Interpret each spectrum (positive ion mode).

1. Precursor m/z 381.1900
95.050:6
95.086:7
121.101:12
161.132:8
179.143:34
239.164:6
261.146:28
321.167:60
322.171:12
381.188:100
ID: Likely formula C18H30O7 ([M+Na]+, ion C18H30NaO7+). Confidence 0.96. RT = 282 s.
Peak assignments: 95.050 = C6H7O+; 95.086 = C7H11+; 121.101 = C9H13+; 161.132 = C12H17+; 179.143 = C12H19O+; 261.146 = C14H22NaO3+; 321.167 = C16H26NaO5+ (C2H4O2 lost); 381.188 = C18H30NaO7+ (precursor)

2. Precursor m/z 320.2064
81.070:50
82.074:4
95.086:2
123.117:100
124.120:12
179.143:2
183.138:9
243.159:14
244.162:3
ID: Likely formula C15H26O6 ([M+NH4]+, ion C15H30NO6+). Confidence 0.97. RT = 282 s.
Ranked candidates for C15H26O6 [M+NH4]+: 2,2-bis(acetyloxymethyl)heptyl acetate, CCCCCC(COC(C)=O)(COC(C)=O)COC(C)=O 0.32; (6,7-diacetyloxy-5-ethylheptyl) acetate, CCC(CCCCOC(C)=O)C(COC(C)=O)OC(C)=O 0.04; CCCCCCC(OC(C)=O)C(COC(C)=O)OC(C)=O (in silico) 0.04; none of these 0.60
Peak assignments: 81.070 = C6H9+; 123.117 = C9H15+; 183.138 = C11H19O2+; 243.159 = C13H23O4+ (C2H7NO2 lost)

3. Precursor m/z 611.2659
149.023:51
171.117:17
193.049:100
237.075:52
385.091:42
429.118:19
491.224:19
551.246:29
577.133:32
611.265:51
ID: Likely formula C28H44O13 ([M+Na]+, ion C28H44NaO13+). Another ion of the same compound would help confirm this. Confidence 0.92. RT = 282 s.
Peak assignments: 149.023 = C8H5O3+; 171.117 = C13H15+; 193.049 = C10H9O4+; 491.224 = C24H36NaO9+; 551.246 = C26H40NaO11+ (C2H4O2 lost); 611.265 = C28H44NaO13+ (precursor)

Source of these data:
Sample origin: Homo sapiens
MS platform: Q Exactive
Preparation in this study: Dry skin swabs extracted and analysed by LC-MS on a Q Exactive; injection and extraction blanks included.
Sample: time: 6 days since placement; clinical group: post rupture; material: skin swab, left hip (dry swab)
Dataset: Swabs from Forensics Body Decomposition Project
Keywords: Corpse, Swab, Decomposition
